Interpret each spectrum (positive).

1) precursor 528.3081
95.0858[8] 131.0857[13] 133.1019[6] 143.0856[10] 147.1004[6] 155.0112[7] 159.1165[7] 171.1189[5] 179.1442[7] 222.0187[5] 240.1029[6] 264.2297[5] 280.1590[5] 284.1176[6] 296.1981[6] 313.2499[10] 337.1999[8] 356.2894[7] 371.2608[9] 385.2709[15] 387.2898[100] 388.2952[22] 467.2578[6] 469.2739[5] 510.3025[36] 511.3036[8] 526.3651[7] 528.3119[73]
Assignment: LPE 22:5, C27H46NO7P, [M+H]+; lysophosphatidylethanolamine by its class-specific fragments. The chain is known only by its carbons and double bonds. Retention 497 s.
Peak assignments: m/z 528.3119 precursor; m/z 510.3025 C27H45NO6P+ (H2O lost); m/z 469.2739 C25H42O6P+ (C2H5NO lost); m/z 467.2578 C25H40O6P+ (C2H7NO lost); m/z 387.2898 C25H39O3+; m/z 371.2608 C24H35O3+; m/z 240.1029 C15H14NO2+; m/z 179.1442 C12H19O+; m/z 155.0112 C3H8O5P+; m/z 143.0856 C11H11+; m/z 133.1019 C10H13+; m/z 131.0857 C10H11+; m/z 95.0858 C7H11+

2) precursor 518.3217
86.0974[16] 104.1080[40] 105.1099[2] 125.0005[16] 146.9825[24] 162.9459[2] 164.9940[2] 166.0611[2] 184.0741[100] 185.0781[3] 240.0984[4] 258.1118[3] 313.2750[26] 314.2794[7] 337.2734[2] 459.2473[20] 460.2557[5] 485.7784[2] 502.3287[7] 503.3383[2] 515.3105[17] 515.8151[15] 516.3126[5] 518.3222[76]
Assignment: Ion formula C24H50NNaO7P+; adduct and structure open. Retention 495 s.
Peak assignments: m/z 518.3222 precursor; m/z 313.2750 C19H37O3+; m/z 146.9825 C2H5NaO4P+; m/z 104.1080 C5H14NO+; m/z 86.0974 C5H12N+

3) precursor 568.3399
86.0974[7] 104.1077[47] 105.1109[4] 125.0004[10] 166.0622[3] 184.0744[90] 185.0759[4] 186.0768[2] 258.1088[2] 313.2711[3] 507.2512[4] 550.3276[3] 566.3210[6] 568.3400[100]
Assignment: lysophosphatidylcholine; LPC 22:6; C30H50NO7P; [M+H]+. Retention 491 s.
Peak assignments: m/z 568.3400 precursor; m/z 184.0744 C5H15NO4P+; m/z 125.0004 C2H6O4P+; m/z 104.1077 C5H14NO+; m/z 86.0974 C5H12N+

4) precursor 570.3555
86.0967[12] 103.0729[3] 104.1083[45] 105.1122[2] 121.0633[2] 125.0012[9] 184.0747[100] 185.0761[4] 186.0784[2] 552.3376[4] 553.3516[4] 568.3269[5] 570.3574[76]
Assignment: Fragments are those of a lysophosphatidylcholine. Mass fits LPC 22:5, C30H52NO7P, as [M+H]+. The chain is known only by its carbons and double bonds. Retention 511 s.
Peak assignments: m/z 570.3574 precursor; m/z 184.0747 C5H15NO4P+; m/z 125.0012 C2H6O4P+; m/z 104.1083 C5H14NO+; m/z 86.0967 C5H12N+

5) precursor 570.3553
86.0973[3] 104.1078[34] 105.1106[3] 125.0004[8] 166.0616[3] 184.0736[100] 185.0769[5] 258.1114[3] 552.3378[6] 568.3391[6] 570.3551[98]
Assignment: Fragments are those of a lysophosphatidylcholine. Mass fits LPC 22:5, C30H52NO7P, as [M+H]+. The chain is known only by its carbons and double bonds. Retention 502 s.
Peak assignments: m/z 570.3551 precursor; m/z 184.0736 C5H15NO4P+; m/z 125.0004 C2H6O4P+; m/z 104.1078 C5H14NO+

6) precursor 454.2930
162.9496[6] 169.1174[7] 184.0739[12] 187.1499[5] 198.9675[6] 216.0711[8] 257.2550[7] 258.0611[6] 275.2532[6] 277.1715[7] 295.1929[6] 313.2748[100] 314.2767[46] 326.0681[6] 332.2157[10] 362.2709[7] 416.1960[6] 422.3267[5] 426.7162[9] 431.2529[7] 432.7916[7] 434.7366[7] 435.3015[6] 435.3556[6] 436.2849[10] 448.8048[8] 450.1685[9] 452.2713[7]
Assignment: Ion formula C21H45NO7P+; adduct and structure open. Class: Glycerophospholipids. Retention 493 s.
Peak assignments: m/z 436.2849 C21H43NO6P+ (H2O lost); m/z 313.2748 C19H37O3+; m/z 187.1499 C14H19+; m/z 184.0739 C5H15NO4P+

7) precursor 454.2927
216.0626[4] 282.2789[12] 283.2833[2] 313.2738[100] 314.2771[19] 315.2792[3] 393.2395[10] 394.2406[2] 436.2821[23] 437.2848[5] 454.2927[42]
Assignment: lysophosphatidylethanolamine; LPE 16:0; C21H44NO7P; [M+H]+. Retention 500 s.
Peak assignments: m/z 454.2927 precursor; m/z 313.2738 C19H37O3+

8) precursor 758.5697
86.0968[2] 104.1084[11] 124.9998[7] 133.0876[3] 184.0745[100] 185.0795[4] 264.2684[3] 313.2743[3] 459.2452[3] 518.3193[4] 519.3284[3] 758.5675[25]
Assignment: PC 34:2, C42H80NO8P, [M+H]+; phosphatidylcholine by its class-specific fragments. Only the total of carbons and double bonds is known. Retention 501 s.
Peak assignments: m/z 758.5675 precursor; m/z 184.0745 C5H15NO4P+; m/z 124.9998 C2H6O4P+; m/z 104.1084 C5H14NO+

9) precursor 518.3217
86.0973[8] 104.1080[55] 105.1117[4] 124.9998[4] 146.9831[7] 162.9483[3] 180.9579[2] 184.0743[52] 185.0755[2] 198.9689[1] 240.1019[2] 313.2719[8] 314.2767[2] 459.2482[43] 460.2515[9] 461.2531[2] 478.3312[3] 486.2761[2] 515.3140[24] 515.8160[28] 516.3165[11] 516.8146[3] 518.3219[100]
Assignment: Ion formula C24H50NNaO7P+; adduct and structure open. Retention 505 s.
Peak assignments: m/z 459.2482 C21H41NaO7P+ (C3H9N lost); m/z 146.9831 C2H5NaO4P+; m/z 104.1080 C5H14NO+; m/z 86.0973 C5H12N+

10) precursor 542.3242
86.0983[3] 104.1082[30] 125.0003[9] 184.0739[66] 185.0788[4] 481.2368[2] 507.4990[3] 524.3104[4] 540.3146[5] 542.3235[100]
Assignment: lysophosphatidylcholine; LPC 20:5; C28H48NO7P; [M+H]+. Double-bond position and branching are not determined. Retention 468 s.
Peak assignments: m/z 542.3235 precursor; m/z 184.0739 C5H15NO4P+; m/z 125.0003 C2H6O4P+; m/z 104.1082 C5H14NO+

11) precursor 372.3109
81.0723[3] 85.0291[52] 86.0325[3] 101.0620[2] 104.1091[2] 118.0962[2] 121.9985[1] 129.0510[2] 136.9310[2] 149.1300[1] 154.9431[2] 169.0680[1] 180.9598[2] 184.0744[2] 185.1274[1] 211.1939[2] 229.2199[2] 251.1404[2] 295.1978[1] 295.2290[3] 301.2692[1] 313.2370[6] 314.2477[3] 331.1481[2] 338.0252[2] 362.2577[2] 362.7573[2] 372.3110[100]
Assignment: Ion formula C21H42NO4+; adduct and structure open. Retention 483 s.
Peak assignments: m/z 372.3110 precursor; m/z 295.2290 C18H31O3+ (C3H11NO lost); m/z 85.0291 C4H5O2+

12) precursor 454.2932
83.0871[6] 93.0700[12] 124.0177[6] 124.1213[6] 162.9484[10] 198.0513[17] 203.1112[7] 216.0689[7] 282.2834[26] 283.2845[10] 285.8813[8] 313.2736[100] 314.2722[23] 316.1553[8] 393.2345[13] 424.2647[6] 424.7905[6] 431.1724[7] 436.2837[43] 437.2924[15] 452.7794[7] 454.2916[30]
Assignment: [M+H]+ of LPE 16:0, C21H44NO7P (rule-based lipid annotation). Retention 502 s.
Peak assignments: m/z 454.2916 precursor; m/z 436.2837 C21H43NO6P+ (H2O lost); m/z 316.1553 C11H27NO7P+; m/z 314.2722 C18H36NO3+; m/z 93.0700 C7H9+

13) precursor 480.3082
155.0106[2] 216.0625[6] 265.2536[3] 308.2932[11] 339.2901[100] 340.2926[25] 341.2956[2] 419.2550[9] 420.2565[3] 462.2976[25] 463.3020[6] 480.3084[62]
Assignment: Lipid: LPE 18:1 (C23H46NO7P, [M+H]+). Double-bond position and branching are not determined. Retention 511 s.
Peak assignments: m/z 480.3084 precursor; m/z 339.2901 C21H39O3+

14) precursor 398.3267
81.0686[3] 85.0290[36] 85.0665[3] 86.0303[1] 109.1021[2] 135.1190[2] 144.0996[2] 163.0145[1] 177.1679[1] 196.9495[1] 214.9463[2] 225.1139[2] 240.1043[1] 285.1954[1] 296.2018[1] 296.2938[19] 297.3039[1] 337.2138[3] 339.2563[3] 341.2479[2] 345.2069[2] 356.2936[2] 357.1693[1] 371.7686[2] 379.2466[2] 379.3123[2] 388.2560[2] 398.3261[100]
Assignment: Ion formula C23H44NO4+; adduct and structure open. Class: Fatty Acyls. Retention 498 s.
Peak assignments: m/z 398.3261 precursor; m/z 339.2563 C20H35O4+ (C3H9N lost); m/z 109.1021 C8H13+; m/z 85.0290 C4H5O2+

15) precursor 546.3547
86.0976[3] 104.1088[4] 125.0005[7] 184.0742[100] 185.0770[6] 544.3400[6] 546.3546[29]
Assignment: lysophosphatidylcholine; LPC 20:3; C28H52NO7P; [M+H]+. Double-bond position and branching are not determined. Retention 499 s.
Peak assignments: m/z 546.3546 precursor; m/z 184.0742 C5H15NO4P+; m/z 125.0005 C2H6O4P+

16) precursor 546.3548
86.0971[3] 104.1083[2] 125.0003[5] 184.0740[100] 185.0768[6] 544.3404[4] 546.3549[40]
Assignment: LPC 20:3, C28H52NO7P, [M+H]+; lysophosphatidylcholine by its class-specific fragments. Double-bond position and branching are not determined. Retention 498 s.
Peak assignments: m/z 546.3549 precursor; m/z 184.0740 C5H15NO4P+; m/z 125.0003 C2H6O4P+

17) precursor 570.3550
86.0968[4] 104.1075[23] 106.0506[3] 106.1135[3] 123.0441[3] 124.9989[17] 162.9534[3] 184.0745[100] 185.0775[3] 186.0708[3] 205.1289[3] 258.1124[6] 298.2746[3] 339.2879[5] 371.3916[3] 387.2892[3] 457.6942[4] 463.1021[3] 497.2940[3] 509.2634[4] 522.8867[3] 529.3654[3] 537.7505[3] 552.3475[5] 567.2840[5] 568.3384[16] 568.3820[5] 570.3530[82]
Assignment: LPC 22:5, C30H52NO7P, [M+H]+; lysophosphatidylcholine by its class-specific fragments. The chain is known only by its carbons and double bonds. Retention 512 s.
Peak assignments: m/z 570.3530 precursor; m/z 552.3475 C30H51NO6P+ (H2O lost); m/z 258.1124 C8H21NO6P+; m/z 184.0745 C5H15NO4P+; m/z 104.1075 C5H14NO+; m/z 86.0968 C5H12N+

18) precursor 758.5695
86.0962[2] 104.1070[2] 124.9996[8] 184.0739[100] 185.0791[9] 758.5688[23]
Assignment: phosphatidylcholine; PC 34:2; C42H80NO8P; [M+H]+. Only the total of carbons and double bonds is known. Retention 511 s.
Peak assignments: m/z 758.5688 precursor; m/z 184.0739 C5H15NO4P+; m/z 124.9996 C2H6O4P+

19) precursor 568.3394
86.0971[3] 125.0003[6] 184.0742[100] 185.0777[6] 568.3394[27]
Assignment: [M+H]+ of LPC 22:6, C30H50NO7P; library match, given at the level the spectrum supports. Double-bond position and branching are not determined. Retention 484 s.
Peak assignments: m/z 568.3394 precursor; m/z 184.0742 C5H15NO4P+; m/z 125.0003 C2H6O4P+; m/z 86.0971 C5H12N+

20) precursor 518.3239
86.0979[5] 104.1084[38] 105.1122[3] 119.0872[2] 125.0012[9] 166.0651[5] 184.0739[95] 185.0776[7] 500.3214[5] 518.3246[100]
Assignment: Level 3: LPC 18:3 | C26H48NO7P | [M+H]+. Retention 469 s.
Peak assignments: m/z 518.3246 precursor; m/z 184.0739 C5H15NO4P+; m/z 166.0651 C12H8N+; m/z 125.0012 C2H6O4P+; m/z 104.1084 C5H14NO+

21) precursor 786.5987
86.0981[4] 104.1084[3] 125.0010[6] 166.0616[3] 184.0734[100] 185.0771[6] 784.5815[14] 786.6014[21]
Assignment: PC 36:2, C44H84NO8P, [M+H]+; phosphatidylcholine by its class-specific fragments. Sum composition; the individual chains are not resolved. Retention 470 s.
Peak assignments: m/z 786.6014 precursor; m/z 184.0734 C5H15NO4P+; m/z 125.0010 C2H6O4P+

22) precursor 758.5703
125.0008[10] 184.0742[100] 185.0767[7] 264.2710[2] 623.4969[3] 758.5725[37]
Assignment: phosphatidylcholine; PC 34:2; C42H80NO8P; [M+H]+. Retention 510 s.
Peak assignments: m/z 758.5725 precursor; m/z 184.0742 C5H15NO4P+; m/z 125.0008 C2H6O4P+

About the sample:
Sample origin: Mus musculus
MS platform: maXis 4G
Preparation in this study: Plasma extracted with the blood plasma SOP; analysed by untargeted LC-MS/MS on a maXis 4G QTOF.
Group: specific-pathogen-free mouse
Title: Nobel twin study blood plasma
Keywords: blood, serum, twins, NAFLD, Cirrhosis
